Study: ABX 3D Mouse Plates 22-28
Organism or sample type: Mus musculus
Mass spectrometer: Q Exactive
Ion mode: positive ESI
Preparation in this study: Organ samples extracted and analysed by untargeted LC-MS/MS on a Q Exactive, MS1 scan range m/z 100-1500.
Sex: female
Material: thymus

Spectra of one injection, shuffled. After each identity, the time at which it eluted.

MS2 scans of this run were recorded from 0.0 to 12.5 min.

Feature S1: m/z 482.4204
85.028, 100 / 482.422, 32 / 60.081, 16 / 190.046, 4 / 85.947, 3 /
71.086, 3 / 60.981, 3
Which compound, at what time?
The ion is C29H56NO4+. Class: Fatty Acyls. Confidence 0.99. Observed at 487 s.
Peak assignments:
- 482.422 = C29H56NO4+ (precursor)
- 85.028 = C4H5O2+
- 60.081 = C3H10N+

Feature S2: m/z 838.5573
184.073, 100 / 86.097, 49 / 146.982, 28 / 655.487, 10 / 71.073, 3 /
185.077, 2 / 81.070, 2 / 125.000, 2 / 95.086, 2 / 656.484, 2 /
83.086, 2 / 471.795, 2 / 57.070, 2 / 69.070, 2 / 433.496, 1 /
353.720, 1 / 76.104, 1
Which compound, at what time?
The ion is C46H81NO10P+. Class: Glycerophospholipids. Confidence 0.97. Observed at 494 s.
Peak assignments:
- 655.487 = C41H68O4P+
- 184.073 = C5H15NO4P+
- 86.097 = C5H12N+

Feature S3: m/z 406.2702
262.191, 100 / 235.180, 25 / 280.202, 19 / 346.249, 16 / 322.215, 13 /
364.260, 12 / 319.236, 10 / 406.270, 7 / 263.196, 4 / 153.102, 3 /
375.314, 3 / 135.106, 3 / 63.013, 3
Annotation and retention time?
The ion is C22H36N3O4+. Confidence 0.99. Observed at 335 s.
Peak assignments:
- 406.270 = C22H36N3O4+ (precursor)
- 364.260 = C20H34N3O3+ loss of C2H2O
- 346.249 = C20H32N3O2+ loss of C2H4O2
- 322.215 = C19H30O4+•
- 280.202 = C15H26N3O2+
- 262.191 = C15H24N3O+
- 235.180 = C14H23N2O+

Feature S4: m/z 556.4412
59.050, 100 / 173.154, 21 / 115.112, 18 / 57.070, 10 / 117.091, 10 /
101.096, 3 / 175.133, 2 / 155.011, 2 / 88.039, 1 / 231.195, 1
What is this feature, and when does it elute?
C28H62NO9+; most likely C28H58O9 as [M+NH4]+. No structure assigned. Class: Organooxygen compounds. Confidence 0.96. Observed at 402 s.
Possible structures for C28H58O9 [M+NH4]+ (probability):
- CCCCOCC(C)OCC(C)OCC(C)OCC(C)OCC(C)OCC(C)OCC(C)OCC(C)O 49%
- CCCCOC(C)COC(C)COC(C)COC(C)COC(C)COC(C)COC(C)COC(C)CO 8%
- not listed 43%
Peak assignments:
- 173.154 = C10H21O2+
- 117.091 = C6H13O2+
- 115.112 = C7H15O+
- 59.050 = C3H7O+
- 57.070 = C4H9+

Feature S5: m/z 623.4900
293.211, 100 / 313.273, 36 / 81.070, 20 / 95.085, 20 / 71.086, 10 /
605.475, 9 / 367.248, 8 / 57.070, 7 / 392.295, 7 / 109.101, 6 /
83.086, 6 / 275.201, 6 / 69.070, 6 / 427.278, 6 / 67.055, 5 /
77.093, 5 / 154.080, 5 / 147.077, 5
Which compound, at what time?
The ion is C37H67O7+. Class: Fatty Acyls. Confidence 0.92. Observed at 572 s.
Peak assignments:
- 367.248 = C21H35O5+
- 313.273 = C19H37O3+
- 293.211 = C18H29O3+
- 275.201 = C18H27O2+
- 109.101 = C8H13+
- 95.085 = C7H11+
- 83.086 = C6H11+
- 81.070 = C6H9+
- 71.086 = C5H11+
- 69.070 = C5H9+
- 67.055 = C5H7+
- 57.070 = C4H9+

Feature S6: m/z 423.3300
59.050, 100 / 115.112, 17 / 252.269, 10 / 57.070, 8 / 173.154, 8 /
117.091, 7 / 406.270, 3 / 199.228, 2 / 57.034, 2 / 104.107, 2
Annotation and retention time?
The ion is C22H47O7+. Confidence 0.99. Observed at 363 s.
Possible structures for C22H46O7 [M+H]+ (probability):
- CCCCOCC(C)OCC(C)OCC(C)OCC(C)OCC(C)OCC(C)O 23%
- CCCCOC(C)COC(C)COC(C)COC(C)COC(C)COC(C)CO 6%
- CC(C)COC(C)COC(C)COC(C)COC(C)COC(C)COC(C)CO 5%
- not listed 66%
Peak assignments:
- 173.154 = C10H21O2+
- 117.091 = C6H13O2+
- 115.112 = C7H15O+
- 59.050 = C3H7O+
- 57.070 = C4H9+

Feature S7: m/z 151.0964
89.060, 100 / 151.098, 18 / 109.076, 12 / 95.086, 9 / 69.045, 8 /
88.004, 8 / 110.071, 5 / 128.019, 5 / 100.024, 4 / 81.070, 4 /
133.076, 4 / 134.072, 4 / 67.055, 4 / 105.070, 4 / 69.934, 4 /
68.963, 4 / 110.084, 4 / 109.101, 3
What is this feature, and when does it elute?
C6H15O4+; most likely C6H14O4 as [M+H]+. No structure assigned. Confidence 0.98. Observed at 421 s.
Possible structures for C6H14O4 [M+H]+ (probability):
- Triethylene glycol, OCCOCCOCCO 47%
- not listed 53%
Peak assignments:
- 151.098 = C6H15O4+ (precursor)
- 89.060 = C4H9O2+ loss of C2H6O2

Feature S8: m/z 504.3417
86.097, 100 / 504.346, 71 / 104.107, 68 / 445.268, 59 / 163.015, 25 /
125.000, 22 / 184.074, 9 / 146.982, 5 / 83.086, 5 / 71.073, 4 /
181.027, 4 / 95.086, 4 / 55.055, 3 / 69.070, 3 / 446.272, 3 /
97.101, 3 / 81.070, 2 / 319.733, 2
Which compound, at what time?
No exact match. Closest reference: LPC O-16:1 ([M+Na]+ 502.3268), shifted by +2.0157 (+H2). Formula C24H52NO6P, [M+Na]+. Treat the relationship as a lead only. Observed at 383 s.
Peak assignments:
- 504.346 = C24H52NNaO6P+ (precursor)
- 445.268 = C21H43NaO6P+ loss of C3H9N
- 146.982 = C2H5NaO4P+
- 104.107 = C5H14NO+
- 97.101 = C7H13+
- 95.086 = C7H11+
- 86.097 = C5H12N+
- 83.086 = C6H11+
- 81.070 = C6H9+

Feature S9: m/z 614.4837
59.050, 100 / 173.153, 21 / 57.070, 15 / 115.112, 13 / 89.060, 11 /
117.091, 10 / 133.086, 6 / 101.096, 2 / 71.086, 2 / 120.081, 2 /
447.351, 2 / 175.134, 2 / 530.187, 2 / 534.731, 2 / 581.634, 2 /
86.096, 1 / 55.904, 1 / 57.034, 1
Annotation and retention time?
C31H68NO10+; most likely C31H64O10 as [M+NH4]+. No structure assigned. Confidence 0.94. Observed at 423 s.
Possible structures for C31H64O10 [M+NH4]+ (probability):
- CCCCOCC(C)OCC(C)OCC(C)OCC(C)OCC(C)OCC(C)OCC(C)OCC(C)OCC(C)O 46%
- CCCCOC(C)COC(C)COC(C)COC(C)COC(C)COC(C)COC(C)COC(C)COC(C)CO 9%
- not listed 45%
Peak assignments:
- 173.153 = C10H21O2+
- 133.086 = C6H13O3+
- 117.091 = C6H13O2+
- 115.112 = C7H15O+
- 89.060 = C4H9O2+
- 59.050 = C3H7O+
- 57.070 = C4H9+

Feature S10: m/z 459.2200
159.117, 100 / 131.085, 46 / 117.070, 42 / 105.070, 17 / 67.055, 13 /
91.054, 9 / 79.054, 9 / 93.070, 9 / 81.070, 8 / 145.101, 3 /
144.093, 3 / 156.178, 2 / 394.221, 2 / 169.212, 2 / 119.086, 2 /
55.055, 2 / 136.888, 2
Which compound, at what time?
Best ion formula, uncertain: C22H35O10+. Confidence 0.62. Observed at 307 s.
Peak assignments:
- 159.117 = C12H15+
- 131.085 = C10H11+
- 117.070 = C9H9+
- 105.070 = C8H9+
- 93.070 = C7H9+
- 91.054 = C7H7+
- 81.070 = C6H9+
- 79.054 = C6H7+
- 67.055 = C5H7+

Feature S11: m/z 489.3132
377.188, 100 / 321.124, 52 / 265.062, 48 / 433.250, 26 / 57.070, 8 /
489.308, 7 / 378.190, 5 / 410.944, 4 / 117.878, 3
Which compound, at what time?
C29H46O4P+; most likely C29H45O4P as [M+H]+. No structure assigned. Class: Organic phosphoric acids and derivatives. Confidence 0.96. Observed at 548 s.
Possible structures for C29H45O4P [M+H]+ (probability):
- bis(2,4-ditert-butylphenyl) methyl phosphate, COP(=O)(Oc1ccc(C(C)(C)C)cc1C(C)(C)C)Oc1ccc(C(C)(C)C)cc1C(C)(C)C 30%
- Cc1cc(C(C)(C)C)c(OP(=O)(O)Oc2ccc(C(C)(C)C)cc2C(C)(C)C)c(C(C)(C)C)c1 (in silico) 8%
- not listed 62%
Peak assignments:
- 489.308 = C29H46O4P+ (precursor)
- 433.250 = C25H38O4P+ loss of C4H8
- 377.188 = C21H30O4P+
- 321.124 = C17H22O4P+
- 265.062 = C13H14O4P+
- 57.070 = C4H9+

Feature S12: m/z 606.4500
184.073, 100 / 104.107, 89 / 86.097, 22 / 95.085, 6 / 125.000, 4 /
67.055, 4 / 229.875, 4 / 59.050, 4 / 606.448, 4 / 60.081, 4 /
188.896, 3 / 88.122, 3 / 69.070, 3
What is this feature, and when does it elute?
lysophosphatidylcholine; LPC 24:1; C32H64NO7P; [M+H]+. Observed at 498 s.
Peak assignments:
- 606.448 = C32H65NO7P+ (precursor)
- 184.073 = C5H15NO4P+
- 104.107 = C5H14NO+
- 95.085 = C7H11+
- 86.097 = C5H12N+

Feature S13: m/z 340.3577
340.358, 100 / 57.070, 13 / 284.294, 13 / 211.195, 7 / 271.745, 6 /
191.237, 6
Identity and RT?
The ion is C22H46NO+. Confidence 0.93. Observed at 548 s.
Possible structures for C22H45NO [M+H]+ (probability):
- Docosanamide, CCCCCCCCCCCCCCCCCCCCCC(N)=O 22%
- N-butyloctadecanamide, CCCCCCCCCCCCCCCCCC(=O)NCCCC 5%
- not listed 73%
Peak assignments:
- 340.358 = C22H46NO+ (precursor)
- 284.294 = C18H38NO+ loss of C4H8
- 57.070 = C4H9+

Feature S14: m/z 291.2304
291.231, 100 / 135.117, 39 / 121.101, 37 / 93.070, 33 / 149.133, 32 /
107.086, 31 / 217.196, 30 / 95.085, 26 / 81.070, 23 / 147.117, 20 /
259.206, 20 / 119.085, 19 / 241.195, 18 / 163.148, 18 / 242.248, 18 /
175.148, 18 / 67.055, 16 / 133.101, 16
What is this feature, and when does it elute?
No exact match. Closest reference: FA 18:4 ethyl ester ([M+H]+ 305.2475), shifted by -14.0157 (-CH2). Ion C19H31O2+, neutral C19H30O2. Most simply one CH2 fewer (demethylated form or lower homolog), position undetermined. Treat the relationship as a lead only. Observed at 307 s.
Peak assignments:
- 291.231 = C19H31O2+ (precursor)
- 259.206 = C18H27O+ loss of CH4O
- 241.195 = C18H25+ loss of CH6O2
- 217.196 = C16H25+ loss of C3H6O2
- 175.148 = C13H19+
- 163.148 = C12H19+
- 149.133 = C11H17+
- 147.117 = C11H15+
- 135.117 = C10H15+
- 133.101 = C10H13+
- 121.101 = C9H13+
- 119.085 = C9H11+
- 107.086 = C8H11+
- 95.085 = C7H11+
- 93.070 = C7H9+
- 81.070 = C6H9+
- 67.055 = C5H7+

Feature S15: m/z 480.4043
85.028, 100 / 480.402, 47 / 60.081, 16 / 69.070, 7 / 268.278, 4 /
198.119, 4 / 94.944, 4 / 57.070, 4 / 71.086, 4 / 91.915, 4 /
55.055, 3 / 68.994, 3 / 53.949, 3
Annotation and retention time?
The ion is C29H54NO4+. Confidence 0.98. Observed at 456 s.
Peak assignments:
- 480.402 = C29H54NO4+ (precursor)
- 85.028 = C4H5O2+
- 69.070 = C5H9+
- 60.081 = C3H10N+

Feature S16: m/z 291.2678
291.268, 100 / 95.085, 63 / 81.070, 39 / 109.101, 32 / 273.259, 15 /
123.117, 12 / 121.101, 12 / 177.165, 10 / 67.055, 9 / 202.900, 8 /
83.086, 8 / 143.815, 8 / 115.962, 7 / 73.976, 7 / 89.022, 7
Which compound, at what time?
The ion is C20H35O+. Confidence 1.00. Observed at 506 s.
Peak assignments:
- 291.268 = C20H35O+ (precursor)
- 123.117 = C9H15+
- 121.101 = C9H13+
- 109.101 = C8H13+
- 95.085 = C7H11+
- 83.086 = C6H11+
- 81.070 = C6H9+
- 67.055 = C5H7+

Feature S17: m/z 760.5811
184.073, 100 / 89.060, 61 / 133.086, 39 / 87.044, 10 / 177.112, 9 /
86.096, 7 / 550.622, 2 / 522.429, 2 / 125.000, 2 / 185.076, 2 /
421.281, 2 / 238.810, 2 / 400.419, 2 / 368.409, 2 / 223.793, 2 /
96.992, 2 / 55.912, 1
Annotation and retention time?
Level 3: PC 34:1 | C42H82NO8P | [M+H]+. Only the total of carbons and double bonds is known. Observed at 455 s.
Peak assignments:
- 184.073 = C5H15NO4P+
- 87.044 = C4H7O2+
- 86.096 = C5H12N+

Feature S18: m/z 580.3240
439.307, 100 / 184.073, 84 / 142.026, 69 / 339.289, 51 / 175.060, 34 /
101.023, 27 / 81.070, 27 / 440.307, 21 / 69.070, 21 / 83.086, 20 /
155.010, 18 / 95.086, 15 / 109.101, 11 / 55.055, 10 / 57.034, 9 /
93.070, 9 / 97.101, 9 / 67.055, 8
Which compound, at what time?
The ion is C27H51NO10P+. Class: Glycerophospholipids. Confidence 0.99. Observed at 390 s.
Peak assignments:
- 440.307 = C25H45O4P+•
- 439.307 = C25H43O6+
- 339.289 = C21H39O3+
- 184.073 = C5H15NO4P+
- 175.060 = C7H11O5+
- 155.010 = C3H8O5P+
- 142.026 = C2H9NO4P+
- 109.101 = C8H13+
- 101.023 = C4H5O3+
- 97.101 = C7H13+
- 95.086 = C7H11+
- 93.070 = C7H9+
- 83.086 = C6H11+
- 81.070 = C6H9+
- 69.070 = C5H9+
- 67.055 = C5H7+
- 57.034 = C3H5O+
- 55.055 = C4H7+

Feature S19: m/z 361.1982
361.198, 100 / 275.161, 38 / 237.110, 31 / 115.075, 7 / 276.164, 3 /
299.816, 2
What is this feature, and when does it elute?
C19H30NaO5+; most likely C19H30O5 as [M+Na]+. No structure assigned. Confidence 0.96. Observed at 345 s.
Peak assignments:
- 361.198 = C19H30NaO5+ (precursor)
- 275.161 = C15H24NaO3+ loss of C4H6O2
- 237.110 = C11H18NaO4+
- 115.075 = C6H11O2+

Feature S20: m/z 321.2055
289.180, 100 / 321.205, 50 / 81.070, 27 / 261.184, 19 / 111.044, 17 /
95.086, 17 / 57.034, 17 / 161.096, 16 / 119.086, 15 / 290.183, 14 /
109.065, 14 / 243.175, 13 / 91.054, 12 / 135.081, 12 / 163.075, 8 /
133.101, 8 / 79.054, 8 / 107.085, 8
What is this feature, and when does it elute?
The ion is C19H29O4+. Confidence 1.00. Observed at 345 s.
Possible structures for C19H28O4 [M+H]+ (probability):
- CCC(=O)C=CC1=C(CCCCCCCC(=O)OC)C(=O)CC1 11%
- CCC1=C(C=CC(=O)CCCCCCCC(=O)OC)CCC1=O 8%
- not listed 81%
Peak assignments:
- 321.205 = C19H29O4+ (precursor)
- 289.180 = C18H25O3+ loss of CH4O
- 261.184 = C17H25O2+ loss of C2H4O2
- 243.175 = C17H23O+ loss of C2H6O3
- 163.075 = C10H11O2+
- 161.096 = C11H13O+
- 135.081 = C9H11O+
- 133.101 = C10H13+
- 119.086 = C9H11+
- 111.044 = C6H7O2+
- 109.065 = C7H9O+
- 107.085 = C8H11+
- 95.086 = C7H11+
- 91.054 = C7H7+
- 81.070 = C6H9+
- 79.054 = C6H7+
- 57.034 = C3H5O+

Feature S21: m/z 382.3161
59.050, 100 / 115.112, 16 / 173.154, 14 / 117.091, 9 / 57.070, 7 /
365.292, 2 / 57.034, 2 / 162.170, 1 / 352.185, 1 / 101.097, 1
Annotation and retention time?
C19H44NO6+; most likely C19H40O6 as [M+NH4]+. No structure assigned. Confidence 0.98. Observed at 336 s.
Possible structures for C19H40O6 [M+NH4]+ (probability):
- 5,8,11,14-tetramethyl-4,7,10,13,16-pentaoxaicosan-2-ol, CCCCOCC(C)OCC(C)OCC(C)OCC(C)OCC(C)O 21%
- CCCCOC(C)COC(C)COC(C)COC(C)COC(C)CO 10%
- CC(C)COC(C)COC(C)COC(C)COC(C)COC(C)CO 6%
- not listed 63%
Peak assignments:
- 173.154 = C10H21O2+
- 117.091 = C6H13O2+
- 115.112 = C7H15O+
- 59.050 = C3H7O+
- 57.070 = C4H9+

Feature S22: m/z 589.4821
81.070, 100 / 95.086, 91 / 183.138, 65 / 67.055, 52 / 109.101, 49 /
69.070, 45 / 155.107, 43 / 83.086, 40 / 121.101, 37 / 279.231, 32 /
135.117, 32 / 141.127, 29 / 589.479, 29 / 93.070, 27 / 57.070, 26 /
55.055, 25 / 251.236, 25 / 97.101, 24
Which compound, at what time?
Formula only (level 4): ion C37H65O5+; adduct uncertain. Observed at 581 s.
Peak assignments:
- 589.479 = C37H65O5+ (precursor)
- 279.231 = C18H31O2+
- 251.236 = C17H31O+
- 183.138 = C11H19O2+
- 155.107 = C9H15O2+
- 141.127 = C9H17O+
- 135.117 = C10H15+
- 121.101 = C9H13+
- 109.101 = C8H13+
- 97.101 = C7H13+
- 95.086 = C7H11+
- 93.070 = C7H9+
- 83.086 = C6H11+
- 81.070 = C6H9+
- 69.070 = C5H9+
- 67.055 = C5H7+
- 57.070 = C4H9+
- 55.055 = C4H7+

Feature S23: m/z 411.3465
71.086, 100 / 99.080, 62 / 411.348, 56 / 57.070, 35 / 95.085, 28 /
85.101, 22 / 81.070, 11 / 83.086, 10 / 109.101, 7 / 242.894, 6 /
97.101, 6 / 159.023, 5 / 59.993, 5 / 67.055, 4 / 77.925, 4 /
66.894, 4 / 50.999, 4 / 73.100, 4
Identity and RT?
C25H47O4+; most likely C25H48O5 as [M+H-H2O]+. No structure assigned. Confidence 0.96. Observed at 563 s.
Peak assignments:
- 411.348 = C25H47O4+ (precursor)
- 109.101 = C8H13+
- 99.080 = C6H11O+
- 97.101 = C7H13+
- 95.085 = C7H11+
- 85.101 = C6H13+
- 83.086 = C6H11+
- 81.070 = C6H9+
- 71.086 = C5H11+
- 67.055 = C5H7+
- 57.070 = C4H9+

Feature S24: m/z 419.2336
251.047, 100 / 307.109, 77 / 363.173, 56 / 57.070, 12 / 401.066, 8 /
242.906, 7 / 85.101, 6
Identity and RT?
The ion is C24H36O4P+. Class: Organic phosphoric acids and derivatives. Possibly formed in the source. Confidence 0.99. Observed at 574 s.
Peak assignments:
- 363.173 = C20H28O4P+ loss of C4H8
- 307.109 = C16H20O4P+
- 251.047 = C12H12O4P+
- 85.101 = C6H13+
- 57.070 = C4H9+

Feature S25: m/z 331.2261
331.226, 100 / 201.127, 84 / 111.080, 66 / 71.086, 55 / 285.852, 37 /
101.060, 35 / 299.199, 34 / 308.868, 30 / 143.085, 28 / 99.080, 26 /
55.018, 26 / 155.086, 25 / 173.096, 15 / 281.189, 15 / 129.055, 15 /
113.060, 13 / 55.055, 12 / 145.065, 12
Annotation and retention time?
The ion is C21H31O3+. Confidence 1.00. Observed at 330 s.
Peak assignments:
- 331.226 = C21H31O3+ (precursor)
- 299.199 = C20H27O2+ loss of CH4O
- 281.189 = C20H25O+ loss of CH6O2
- 201.127 = C14H17O+
- 173.096 = C12H13O+
- 155.086 = C12H11+
- 145.065 = C10H9O+
- 143.085 = C11H11+
- 129.055 = C6H9O3+
- 113.060 = C6H9O2+
- 111.080 = C7H11O+
- 101.060 = C5H9O2+
- 99.080 = C6H11O+
- 71.086 = C5H11+
- 55.055 = C4H7+
- 55.018 = C3H3O+

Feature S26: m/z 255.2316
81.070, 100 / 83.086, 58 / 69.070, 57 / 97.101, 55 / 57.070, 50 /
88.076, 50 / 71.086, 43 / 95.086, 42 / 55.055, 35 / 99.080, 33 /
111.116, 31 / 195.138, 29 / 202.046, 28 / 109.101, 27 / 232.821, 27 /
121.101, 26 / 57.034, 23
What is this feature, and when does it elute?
The ion is C16H31O2+. Confidence 1.00. Observed at 457 s.
Peak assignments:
- 121.101 = C9H13+
- 111.116 = C8H15+
- 109.101 = C8H13+
- 99.080 = C6H11O+
- 97.101 = C7H13+
- 95.086 = C7H11+
- 83.086 = C6H11+
- 81.070 = C6H9+
- 71.086 = C5H11+
- 69.070 = C5H9+
- 57.070 = C4H9+
- 57.034 = C3H5O+
- 55.055 = C4H7+

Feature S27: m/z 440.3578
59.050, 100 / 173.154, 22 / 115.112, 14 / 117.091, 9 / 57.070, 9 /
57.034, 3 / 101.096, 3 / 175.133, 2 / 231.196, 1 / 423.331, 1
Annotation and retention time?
C22H50NO7+; most likely C22H46O7 as [M+NH4]+. No structure assigned. Confidence 0.95. Observed at 359 s.
Possible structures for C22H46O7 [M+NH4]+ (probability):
- CCCCOCC(C)OCC(C)OCC(C)OCC(C)OCC(C)OCC(C)O 29%
- CCCCOC(C)COC(C)COC(C)COC(C)COC(C)COC(C)CO 18%
- CC(C)COC(C)COC(C)COC(C)COC(C)COC(C)COC(C)CO 4%
- not listed 49%
Peak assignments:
- 173.154 = C10H21O2+
- 117.091 = C6H13O2+
- 115.112 = C7H15O+
- 59.050 = C3H7O+
- 57.070 = C4H9+

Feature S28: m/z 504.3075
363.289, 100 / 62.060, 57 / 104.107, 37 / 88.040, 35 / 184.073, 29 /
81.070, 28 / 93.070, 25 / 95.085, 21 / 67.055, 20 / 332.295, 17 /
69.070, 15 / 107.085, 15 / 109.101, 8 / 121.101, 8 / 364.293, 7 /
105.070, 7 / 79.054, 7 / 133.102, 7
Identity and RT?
The ion is C25H47NO7P+. Class: Glycerophospholipids. Confidence 1.00. Observed at 371 s.
Peak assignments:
- 363.289 = C23H39O3+
- 332.295 = C22H38NO+
- 184.073 = C5H15NO4P+
- 133.102 = C10H13+
- 121.101 = C9H13+
- 109.101 = C8H13+
- 107.085 = C8H11+
- 105.070 = C8H9+
- 104.107 = C5H14NO+
- 95.085 = C7H11+
- 93.070 = C7H9+
- 88.040 = C3H6NO2+
- 81.070 = C6H9+
- 79.054 = C6H7+
- 69.070 = C5H9+
- 67.055 = C5H7+
- 62.060 = C2H8NO+

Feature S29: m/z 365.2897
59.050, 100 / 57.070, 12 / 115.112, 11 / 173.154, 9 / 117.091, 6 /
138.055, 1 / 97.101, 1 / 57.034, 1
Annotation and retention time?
C19H41O6+; most likely C19H40O6 as [M+H]+. No structure assigned. Class: Organooxygen compounds. Confidence 0.98. Observed at 337 s.
Possible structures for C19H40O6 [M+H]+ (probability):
- 5,8,11,14-tetramethyl-4,7,10,13,16-pentaoxaicosan-2-ol, CCCCOCC(C)OCC(C)OCC(C)OCC(C)OCC(C)O 8%
- CCCCOC(C)COC(C)COC(C)COC(C)COC(C)CO 6%
- not listed 86%
Peak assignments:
- 173.154 = C10H21O2+
- 117.091 = C6H13O2+
- 115.112 = C7H15O+
- 59.050 = C3H7O+
- 57.070 = C4H9+

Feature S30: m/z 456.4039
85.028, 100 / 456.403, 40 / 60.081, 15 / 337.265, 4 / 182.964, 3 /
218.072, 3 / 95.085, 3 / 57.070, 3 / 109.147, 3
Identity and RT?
The ion is C27H54NO4+. Class: Fatty Acyls. Confidence 1.00. Observed at 480 s.
Peak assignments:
- 456.403 = C27H54NO4+ (precursor)
- 85.028 = C4H5O2+
- 60.081 = C3H10N+

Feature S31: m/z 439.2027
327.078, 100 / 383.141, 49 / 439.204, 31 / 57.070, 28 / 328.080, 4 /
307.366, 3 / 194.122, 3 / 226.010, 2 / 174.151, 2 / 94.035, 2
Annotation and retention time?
C26H32O4P+; most likely C26H31O4P as [M+H]+. No structure assigned. Confidence 0.98. Observed at 629 s.
Possible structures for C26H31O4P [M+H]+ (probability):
- bis(4-tert-butylphenyl) phenyl phosphate, CC(C)(C)c1ccc(OP(=O)(Oc2ccccc2)Oc2ccc(C(C)(C)C)cc2)cc1 16%
- bis(2-tert-butylphenyl) phenyl phosphate, CC(C)(C)c1ccccc1OP(=O)(Oc1ccccc1)Oc1ccccc1C(C)(C)C 15%
- (2,4-ditert-butylphenyl) diphenyl phosphate, CC(C)(C)c1ccc(OP(=O)(Oc2ccccc2)Oc2ccccc2)c(C(C)(C)C)c1 5%
- bis(3-tert-butylphenyl) phenyl phosphate, CC(C)(C)c1cccc(OP(=O)(Oc2ccccc2)Oc2cccc(C(C)(C)C)c2)c1 3%
- not listed 61%
Peak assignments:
- 439.204 = C26H32O4P+ (precursor)
- 383.141 = C22H24O4P+ loss of C4H8
- 327.078 = C18H16O4P+
- 57.070 = C4H9+
